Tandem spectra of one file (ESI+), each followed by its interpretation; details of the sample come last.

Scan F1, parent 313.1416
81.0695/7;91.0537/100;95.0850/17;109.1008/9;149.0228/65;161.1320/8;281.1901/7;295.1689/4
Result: [M+H]+ of C19H20O4: Benzyl butyl phthalate, CCCCOC(=O)c1ccccc1C(=O)OCc1ccccc1, or an isomer much like it. Class: Benzene and substituted derivatives. RT = 18.9 min.
Assigned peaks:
81.0695: C6H9+
91.0537: C7H7+
95.0850: C7H11+
109.1008: C8H13+
149.0228: C8H5O3+
161.1320: C12H17+
Possible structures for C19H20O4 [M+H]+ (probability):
Benzyl butyl phthalate, CCCCOC(=O)c1ccccc1C(=O)OCc1ccccc1 (49%)
something else (51%)

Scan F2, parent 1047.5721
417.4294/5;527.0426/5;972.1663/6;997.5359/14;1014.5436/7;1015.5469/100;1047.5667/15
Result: Unassigned. RT = 18.6 min

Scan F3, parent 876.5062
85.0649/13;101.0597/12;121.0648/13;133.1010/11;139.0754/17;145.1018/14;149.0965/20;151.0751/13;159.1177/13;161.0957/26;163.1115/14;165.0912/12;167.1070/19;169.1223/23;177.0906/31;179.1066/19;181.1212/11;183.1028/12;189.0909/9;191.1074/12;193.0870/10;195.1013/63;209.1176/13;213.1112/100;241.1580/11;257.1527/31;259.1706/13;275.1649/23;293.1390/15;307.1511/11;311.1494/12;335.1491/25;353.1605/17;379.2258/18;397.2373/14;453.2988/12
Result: Ion formula C47H74NO14+; adduct and structure open. Class: Macrolides and analogues. RT = 19.4 min.
Assigned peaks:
85.0649: C5H9O+
101.0597: C5H9O2+
121.0648: C8H9O+
133.1010: C10H13+
139.0754: C8H11O2+
149.0965: C10H13O+
151.0751: C9H11O2+
161.0957: C11H13O+
163.1115: C11H15O+
165.0912: C10H13O2+
167.1070: C10H15O2+
169.1223: C10H17O2+
177.0906: C11H13O2+
179.1066: C11H15O2+
181.1212: C11H17O2+
183.1028: C13H13N+•
189.0909: C12H13O2+
195.1013: C11H15O3+
213.1112: C11H17O4+
241.1580: C17H21O+
257.1527: C17H21O2+
275.1649: C20H21N+•
293.1390: C19H19NO2+•
311.1494: C19H21NO3+•
335.1491: C18H23O6+
353.1605: C21H23NO4+•
379.2258: C25H31O3+
397.2373: C25H33O4+
453.2988: C29H41O4+

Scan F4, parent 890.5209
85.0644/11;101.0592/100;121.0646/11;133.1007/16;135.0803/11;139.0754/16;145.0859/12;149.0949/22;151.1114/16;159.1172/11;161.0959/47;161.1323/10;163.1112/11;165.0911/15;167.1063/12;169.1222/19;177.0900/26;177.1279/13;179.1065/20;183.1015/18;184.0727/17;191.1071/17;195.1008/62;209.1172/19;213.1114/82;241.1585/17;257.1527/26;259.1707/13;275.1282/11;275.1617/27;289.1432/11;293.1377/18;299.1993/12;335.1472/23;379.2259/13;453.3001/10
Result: Ion formula C48H76NO14+; adduct and structure open. RT = 19.7 min.
Assigned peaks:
85.0644: C5H9O+
101.0592: C5H9O2+
121.0646: C8H9O+
133.1007: C10H13+
135.0803: C9H11O+
139.0754: C8H11O2+
145.0859: C7H13O3+
149.0949: C10H13O+
151.1114: C10H15O+
159.1172: C12H15+
161.0959: C11H13O+
161.1323: C12H17+
163.1112: C11H15O+
165.0911: C10H13O2+
167.1063: C10H15O2+
169.1222: C10H17O2+
177.0900: C11H13O2+
179.1065: C11H15O2+
183.1015: C10H15O3+
184.0727: C9H12O4+•
195.1008: C11H15O3+
209.1172: C12H17O3+
213.1114: C11H17O4+
241.1585: C17H21O+
257.1527: C17H21O2+
289.1432: C17H21O4+
293.1377: C16H21O5+
299.1993: C20H27O2+
335.1472: C18H23O6+
379.2259: C25H31O3+
453.3001: C29H41O4+

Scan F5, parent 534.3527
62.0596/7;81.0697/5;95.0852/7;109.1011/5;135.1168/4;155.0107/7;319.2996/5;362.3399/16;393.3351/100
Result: Level 3: LPE 22:2 | C27H52NO7P | [M+H]+. RT = 19.5 min.
Assigned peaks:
62.0596: C2H8NO+
81.0697: C6H9+
95.0852: C7H11+
109.1011: C8H13+
135.1168: C10H15+
155.0107: C3H8O5P+
319.2996: C22H39O+
362.3399: C24H44NO+
393.3351: C25H45O3+

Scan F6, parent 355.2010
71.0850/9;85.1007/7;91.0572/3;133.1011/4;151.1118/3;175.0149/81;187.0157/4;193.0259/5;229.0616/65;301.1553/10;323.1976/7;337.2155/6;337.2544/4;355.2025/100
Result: C19H32O4P+; most likely C19H31O4P as [M+H]+. No structure assigned. Class: Organic phosphoric acids and derivatives. RT = 19.5 min.
Assigned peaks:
71.0850: C5H11+
85.1007: C6H13+
133.1011: C10H13+
151.1118: C10H15O+
175.0149: C6H8O4P+
187.0157: C7H8O4P+
229.0616: C10H14O4P+
301.1553: C15H26O4P+ (loss of C4H6)
355.2025: C19H32O4P+ (precursor)

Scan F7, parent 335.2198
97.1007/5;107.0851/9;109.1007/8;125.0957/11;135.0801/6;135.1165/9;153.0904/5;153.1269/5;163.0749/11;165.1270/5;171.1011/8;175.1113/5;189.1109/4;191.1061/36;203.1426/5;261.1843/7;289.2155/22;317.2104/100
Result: Ion formula C20H31O4+; adduct and structure open. RT = 18.6 min.
Assigned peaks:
97.1007: C7H13+
107.0851: C8H11+
109.1007: C8H13+
125.0957: C8H13O+
135.0801: C9H11O+
135.1165: C10H15+
153.0904: C9H13O2+
153.1269: C10H17O+
163.0749: C10H11O2+
165.1270: C11H17O+
171.1011: C9H15O3+
175.1113: C12H15O+
189.1109: C9H17O4+
191.1061: C12H15O2+
203.1426: C14H19O+
261.1843: C17H25O2+ (loss of C3H6O2)
289.2155: C19H29O2+ (loss of CH2O2)
317.2104: C20H29O3+ (loss of H2O)

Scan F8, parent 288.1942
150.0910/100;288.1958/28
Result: Ion formula C18H26NO2+; adduct and structure open. RT = 19.3 min.
Assigned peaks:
150.0910: C9H12NO+
288.1958: C18H26NO2+ (precursor)

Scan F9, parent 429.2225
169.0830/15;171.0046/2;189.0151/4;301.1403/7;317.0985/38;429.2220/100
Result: C23H34NaO6+; most likely C23H34O6 as [M+Na]+. No structure assigned. RT = 19.4 min.
Assigned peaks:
169.0830: C7H14NaO3+
189.0151: C8H6NaO4+
301.1403: C16H22NaO4+
317.0985: C15H18NaO6+
429.2220: C23H34NaO6+ (precursor)

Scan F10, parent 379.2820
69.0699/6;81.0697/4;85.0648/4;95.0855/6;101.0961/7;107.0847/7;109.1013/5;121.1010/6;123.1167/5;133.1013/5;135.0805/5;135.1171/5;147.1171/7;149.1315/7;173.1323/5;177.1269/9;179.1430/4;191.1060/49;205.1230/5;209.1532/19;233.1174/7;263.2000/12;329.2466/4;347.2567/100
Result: Ion formula C23H39O4+; adduct and structure open. RT = 19.9 min.
Assigned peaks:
69.0699: C5H9+
81.0697: C6H9+
85.0648: C5H9O+
95.0855: C7H11+
101.0961: C6H13O+
107.0847: C8H11+
109.1013: C8H13+
121.1010: C9H13+
123.1167: C9H15+
133.1013: C10H13+
135.0805: C9H11O+
135.1171: C10H15+
147.1171: C11H15+
149.1315: C11H17+
173.1323: C13H17+
177.1269: C12H17O+
179.1430: C12H19O+
191.1060: C12H15O2+
209.1532: C13H21O2+
263.2000: C17H27O2+
329.2466: C22H33O2+ (loss of CH6O2)
347.2567: C22H35O3+ (loss of CH4O)

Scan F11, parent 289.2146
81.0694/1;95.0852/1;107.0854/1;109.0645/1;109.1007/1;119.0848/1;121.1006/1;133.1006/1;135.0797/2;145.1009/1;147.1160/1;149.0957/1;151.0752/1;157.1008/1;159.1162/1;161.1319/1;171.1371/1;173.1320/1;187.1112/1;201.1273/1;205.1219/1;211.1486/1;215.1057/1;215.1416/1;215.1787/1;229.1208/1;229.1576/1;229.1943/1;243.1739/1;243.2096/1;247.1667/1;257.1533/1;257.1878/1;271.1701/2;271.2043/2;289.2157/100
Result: Ion formula C19H29O2+; adduct and structure open. RT = 19.6 min.
Assigned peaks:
81.0694: C6H9+
95.0852: C7H11+
107.0854: C8H11+
109.0645: C7H9O+
109.1007: C8H13+
119.0848: C9H11+
121.1006: C9H13+
133.1006: C10H13+
135.0797: C9H11O+
145.1009: C11H13+
147.1160: C11H15+
149.0957: C10H13O+
151.0752: C9H11O2+
157.1008: C12H13+
159.1162: C12H15+
161.1319: C12H17+
171.1371: C10H19O2+
173.1320: C13H17+
187.1112: C13H15O+
201.1273: C14H17O+ (loss of C5H12O)
205.1219: C13H17O2+ (loss of C6H12)
215.1416: C15H19O+ (loss of C4H10O)
215.1787: C16H23+ (loss of C3H6O2)
229.1576: C16H21O+ (loss of C3H8O)
229.1943: C17H25+ (loss of C2H4O2)
243.1739: C17H23O+ (loss of C2H6O)
243.2096: C18H27+ (loss of CH2O2)
271.2043: C19H27O+ (loss of H2O)
289.2157: C19H29O2+ (precursor)

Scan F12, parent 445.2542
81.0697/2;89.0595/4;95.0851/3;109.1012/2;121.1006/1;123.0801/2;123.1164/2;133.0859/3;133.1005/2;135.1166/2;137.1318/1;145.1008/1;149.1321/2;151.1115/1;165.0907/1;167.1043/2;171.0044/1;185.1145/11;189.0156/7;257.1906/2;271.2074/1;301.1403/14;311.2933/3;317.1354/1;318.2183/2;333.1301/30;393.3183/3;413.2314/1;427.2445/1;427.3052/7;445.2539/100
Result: C24H38NaO6+; most likely C24H38O6 as [M+Na]+. No structure assigned. RT = 18.7 min.
Assigned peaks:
81.0697: C6H9+
95.0851: C7H11+
109.1012: C8H13+
121.1006: C9H13+
123.0801: C8H11O+
123.1164: C9H15+
133.1005: C10H13+
135.1166: C10H15+
137.1318: C10H17+
145.1008: C11H13+
149.1321: C11H17+
151.1115: C10H15O+
165.0907: C10H13O2+
167.1043: C8H16NaO2+
185.1145: C8H18NaO3+
189.0156: C8H6NaO4+
301.1403: C16H22NaO4+
317.1354: C16H22NaO5+
333.1301: C16H22NaO6+
427.2445: C24H36NaO5+ (loss of H2O)
445.2539: C24H38NaO6+ (precursor)

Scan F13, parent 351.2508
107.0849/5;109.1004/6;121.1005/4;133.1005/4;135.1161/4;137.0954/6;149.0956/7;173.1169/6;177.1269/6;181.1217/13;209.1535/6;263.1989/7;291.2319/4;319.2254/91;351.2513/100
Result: C21H35O4+; most likely C21H34O4 as [M+H]+. No structure assigned. RT = 19.1 min.
Assigned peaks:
107.0849: C8H11+
109.1004: C8H13+
121.1005: C9H13+
133.1005: C10H13+
135.1161: C10H15+
137.0954: C9H13O+
149.0956: C10H13O+
173.1169: C9H17O3+
177.1269: C12H17O+
181.1217: C11H17O2+
209.1535: C13H21O2+
263.1989: C17H27O2+ (loss of C4H8O2)
291.2319: C19H31O2+ (loss of C2H4O2)
319.2254: C20H31O3+ (loss of CH4O)
351.2513: C21H35O4+ (precursor)

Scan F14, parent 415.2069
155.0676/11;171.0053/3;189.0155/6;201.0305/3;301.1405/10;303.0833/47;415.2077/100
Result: C22H32NaO6+; most likely C22H32O6 as [M+Na]+. No structure assigned. RT = 19.2 min.
Assigned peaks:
155.0676: C6H12NaO3+
189.0155: C8H6NaO4+
301.1405: C16H22NaO4+
303.0833: C14H16NaO6+
415.2077: C22H32NaO6+ (precursor)
Possible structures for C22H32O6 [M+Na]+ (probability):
CCCCCCCCOC(=O)c1ccccc1C(=O)OCCCCCC(=O)O (in silico) (16%)
something else (84%)

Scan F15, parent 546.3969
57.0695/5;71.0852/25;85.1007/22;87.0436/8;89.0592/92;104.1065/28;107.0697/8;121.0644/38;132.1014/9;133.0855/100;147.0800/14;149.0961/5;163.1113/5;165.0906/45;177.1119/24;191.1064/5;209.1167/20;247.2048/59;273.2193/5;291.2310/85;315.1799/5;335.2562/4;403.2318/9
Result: Ion formula C29H56NO8+; adduct and structure open. RT = 19.2 min.
Assigned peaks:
57.0695: C4H9+
71.0852: C5H11+
85.1007: C6H13+
87.0436: C4H7O2+
107.0697: C4H11O3+
121.0644: C8H9O+
147.0800: C10H11O+
149.0961: C10H13O+
163.1113: C11H15O+
165.0906: C10H13O2+
191.1064: C12H15O2+
209.1167: C12H17O3+
247.2048: C17H27O+
291.2310: C19H31O2+
315.1799: C16H27O6+
403.2318: C20H35O8+

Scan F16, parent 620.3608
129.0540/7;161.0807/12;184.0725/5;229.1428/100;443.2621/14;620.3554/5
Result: C30H54NO12+; most likely C30H50O12 as [M+NH4]+. No structure assigned. RT = 19.2 min.
Assigned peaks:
129.0540: C6H9O3+
161.0807: C7H13O4+
229.1428: C12H21O4+
443.2621: C23H39O8+
620.3554: C30H54NO12+ (precursor)

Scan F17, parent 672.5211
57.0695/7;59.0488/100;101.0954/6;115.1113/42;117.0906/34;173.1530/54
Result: C34H74NO11+; most likely C34H70O11 as [M+NH4]+. No structure assigned. Class: Organooxygen compounds. RT = 19.9 min.
Assigned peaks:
57.0695: C4H9+
59.0488: C3H7O+
101.0954: C6H13O+
115.1113: C7H15O+
117.0906: C6H13O2+
173.1530: C10H21O2+
Possible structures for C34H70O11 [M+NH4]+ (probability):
CCCCOC(C)COC(C)COC(C)COC(C)COC(C)COC(C)COC(C)COC(C)COC(C)COC(C)CO (20%)
CCCCOCC(C)OCC(C)OCC(C)OCC(C)OCC(C)OCC(C)OCC(C)OCC(C)OCC(C)OCC(C)O (in silico) (18%)
something else (62%)

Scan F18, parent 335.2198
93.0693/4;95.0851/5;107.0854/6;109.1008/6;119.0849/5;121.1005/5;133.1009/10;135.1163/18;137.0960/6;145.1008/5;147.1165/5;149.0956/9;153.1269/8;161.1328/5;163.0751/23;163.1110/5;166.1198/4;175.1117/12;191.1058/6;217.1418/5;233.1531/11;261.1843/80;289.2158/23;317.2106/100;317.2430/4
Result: Ion formula C20H31O4+; adduct and structure open. RT = 19.2 min.
Assigned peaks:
93.0693: C7H9+
95.0851: C7H11+
107.0854: C8H11+
109.1008: C8H13+
119.0849: C9H11+
121.1005: C9H13+
133.1009: C10H13+
135.1163: C10H15+
137.0960: C9H13O+
145.1008: C11H13+
147.1165: C11H15+
149.0956: C10H13O+
153.1269: C10H17O+
161.1328: C12H17+
163.0751: C10H11O2+
163.1110: C11H15O+
175.1117: C12H15O+
191.1058: C12H15O2+
217.1418: C11H21O4+
233.1531: C15H21O2+
261.1843: C17H25O2+ (loss of C3H6O2)
289.2158: C19H29O2+ (loss of CH2O2)
317.2106: C20H29O3+ (loss of H2O)

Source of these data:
Source given for the study: environmental samples
Mass spectrometer: LTQ Orbitrap Elite
This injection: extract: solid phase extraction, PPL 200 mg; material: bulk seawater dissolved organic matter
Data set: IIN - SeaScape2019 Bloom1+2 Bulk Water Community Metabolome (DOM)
